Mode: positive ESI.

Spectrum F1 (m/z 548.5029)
strong (>30%): 264.2682 [C18H34N+] 278.2839 [C19H36N+] 500.4820 [C34H62NO+ (CH4O2 lost)]
medium (5-30%): 252.2320 [C16H30NO+] 252.2684 [C17H34N+] 266.2473 [C17H32NO+] 266.2839 [C18H36N+] 282.2787 [C18H36NO+] 296.2943 [C19H38NO+] 484.4875 [C34H62N+ (CH2O2 + H2O lost)] 512.4823 [C35H62NO+ (2 H2O lost)] 530.4929 [C35H64NO2+ (H2O lost)]
weak (<5%): 95.0851 [C7H11+] 109.1009 121.1011 135.1167 276.2685 [C19H34N+] 457.4767
Best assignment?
Lipid: Cer 35:3;O2 (C35H65NO3, [M+H]+). Only the total of carbons and double bonds is known. Retention time: 1212 s.

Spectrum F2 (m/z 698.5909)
strong (>30%): 698.5919 [C41H80NO7+ (precursor)]
medium (5-30%): 460.3632 [C25H50NO6+] 474.3786 [C26H52NO6+] 502.4102 [C28H56NO6+]
weak (<5%): 144.1018 [C7H14NO2+] 162.1123 236.1490 [C10H22NO5+] 414.3213 [C23H44NO5+] 432.3317 [C23H46NO6+] 442.3527 [C25H48NO5+] 446.3474 [C24H48NO6+] 456.3679 [C26H50NO5+] 461.3666 475.3811 484.3990 [C28H54NO5+] 488.3953 [C27H54NO6+] 503.4129
Best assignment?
Fragments are those of a DGTS or DGTA betaine lipid. Mass fits DGTS 31:0, C41H79NO7, as [M+H]+. Retention time: 1217 s.

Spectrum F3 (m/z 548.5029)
strong (>30%): 264.2680 [C18H34N+]
medium (5-30%): 252.2684 [C17H34N+] 266.2473 [C17H32NO+] 278.2838 [C19H36N+] 282.2787 [C18H36NO+] 484.4873 [C34H62N+ (CH2O2 + H2O lost)] 500.4818 [C34H62NO+ (CH4O2 lost)] 512.4821 [C35H62NO+ (2 H2O lost)] 530.4925 [C35H64NO2+ (H2O lost)]
weak (<5%): 95.0851 109.1009 121.1009 135.1166 249.2211 296.2940 457.4766
What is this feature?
[M+H]+ of Cer 18:1;O2/17:2, C35H65NO3 (rule-based lipid annotation). Double-bond positions are not determined. Retention time: 1220 s.

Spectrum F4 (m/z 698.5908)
strong (>30%): 698.5909 [C41H80NO7+ (precursor)]
medium (5-30%): 432.3314 [C23H46NO6+] 460.3628 [C25H50NO6+] 474.3782 [C26H52NO6+] 502.4098 [C28H56NO6+]
weak (<5%): 144.1017 [C7H14NO2+] 236.1489 [C10H22NO5+] 296.2584 [C18H34NO2+] 366.3000 [C22H40NO3+] 367.3028 368.3048 414.3205 [C23H44NO5+] 442.3522 [C25H48NO5+] 446.3475 [C24H48NO6+] 456.3673 [C26H50NO5+] 484.3983 [C28H54NO5+] 488.3937 [C27H54NO6+] 680.5714
What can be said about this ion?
Fragments are those of a DGTS or DGTA betaine lipid. Mass fits DGTS 31:0, C41H79NO7, as [M+H]+. Retention time: 1226 s.

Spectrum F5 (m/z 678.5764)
strong (>30%): 678.5782 [C38H81NO6P+ (precursor)]
medium (5-30%): 104.1066 [C5H14NO+] 184.0730 [C5H15NO4P+]
weak (<5%): 115.0863 124.9997 150.0772 269.2832 276.2315 450.3339 660.5868
Annotation?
Likely formula C38H80NO6P ([M+H]+, ion C38H81NO6P+). Class: Glycerophospholipids. Retention time: 1245 s.

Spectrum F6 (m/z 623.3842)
strong (>30%): 511.2596 [C30H40O5P+]
medium (5-30%): 455.1974 [C26H32O5P+] 567.3223 [C34H48O5P+ (C4H8 lost)]
weak (<5%): 399.1340 588.5518 623.3882 [C38H56O5P+ (precursor)]
Best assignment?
Formula only (level 4): C38H55O5P, [M+H]+. Retention time: 1267 s.

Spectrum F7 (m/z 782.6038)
strong (>30%): 184.0730 [C5H15NO4P+]
medium (5-30%): 500.3936
weak (<5%): 468.3692 482.3825 518.4052
What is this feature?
The ion is C45H85NO7P+. Class: Glycerophospholipids. Retention time: 1268 s.

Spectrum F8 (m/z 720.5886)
strong (>30%): 184.0730 [C5H15NO4P+] 380.3152 [C23H42NO3+]
medium (5-30%): 439.3882 720.5865 [C40H83NO7P+ (precursor)]
weak (<5%): 116.0702 [C5H10NO2+] 398.3241
Identity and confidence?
ether phosphatidylcholine; PC O-32:0; C40H82NO7P; [M+H]+. Only the total of carbons and double bonds is known. Retention time: 1270 s.

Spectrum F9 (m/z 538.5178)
strong (>30%): 538.5178 [C34H68NO3+ (precursor)]
medium (5-30%): 266.2835 [C18H36N+] 272.2578 [C16H34NO2+] 284.2941 [C18H38NO+] 520.5068 [C34H66NO2+ (H2O lost)]
weak (<5%): 95.0850 [C7H11+] 97.1006 [C7H13+] 109.1008 [C8H13+] 111.1163 [C8H15+] 123.1166 [C9H15+] 137.1317 [C10H17+] 254.2461 [C16H32NO+] 254.2854 264.2677 270.2800 282.2776 [C18H36NO+] 296.2940
What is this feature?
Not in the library, but it fragments like Cer 36:0;O2 offset by -30.0470 = -C2H6. Ion C34H68NO3+, neutral C34H67NO3. The formula is firmer than the structure. Retention time: 1275 s.

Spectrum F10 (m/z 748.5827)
strong (>30%): 184.0729 [C5H15NO4P+]
medium (5-30%): 406.3306 [C25H44NO3+]
weak (<5%): 116.0701 407.3338 465.4035
What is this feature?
PC 33:0, C41H82NO8P, [M+H]+; phosphatidylcholine by its class-specific fragments. Retention time: 1277 s.

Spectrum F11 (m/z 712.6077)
strong (>30%): 712.6071 [C42H82NO7+ (precursor)]
medium (5-30%): 236.1488 [C10H22NO5+] 446.3471 [C24H48NO6+] 456.3673 [C26H50NO5+] 460.3625 [C25H50NO6+] 474.3779 [C26H52NO6+] 488.3938 [C27H54NO6+] 502.4095 [C28H56NO6+]
weak (<5%): 144.1016 [C7H14NO2+] 162.1123 428.3364 [C24H46NO5+] 442.3520 [C25H48NO5+] 470.3836 [C27H52NO5+] 484.3983 [C28H54NO5+] 676.5817 694.5952 [C42H80NO6+ (H2O lost)]
What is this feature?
DGTS or DGTA betaine lipid; DGTS 32:0; C42H81NO7; [M+H]+. Only the total of carbons and double bonds is known. Retention time: 1280 s.

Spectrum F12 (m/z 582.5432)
strong (>30%): 264.2680 [C18H34N+] 282.2786 [C18H36NO+] 300.2891 [C18H38NO2+] 564.5344 [C36H70NO3+ (H2O lost)] 582.5445 [C36H72NO4+ (precursor)]
medium (5-30%): 90.0545 [C3H8NO2+] 252.2683 [C17H34N+] 258.2423 [C15H32NO2+] 265.2520 [C18H33O+] 306.3149 [C21H40N+] 324.3257 [C21H42NO+] 340.2838 [C20H38NO3+] 546.5241 [C36H68NO2+ (2 H2O lost)]
weak (<5%): 95.0850 97.1007 121.1009 135.1165 284.2944
Which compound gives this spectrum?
The ion is C36H72NO4+. Class: Sphingolipids. Retention time: 1281 s.

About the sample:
Source given for the study: soil microbial community
Instrument: LTQ Orbitrap Velos Pro
Study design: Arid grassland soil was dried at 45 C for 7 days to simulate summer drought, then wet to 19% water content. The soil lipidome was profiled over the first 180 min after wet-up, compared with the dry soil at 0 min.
This injection: method: LC-MS/MS positive mode, reversed-phase lipidomics; material: arid grassland soil; time: 20 min after wet-up; treatment: rewetting with water to 19% gravimetric water
Dataset: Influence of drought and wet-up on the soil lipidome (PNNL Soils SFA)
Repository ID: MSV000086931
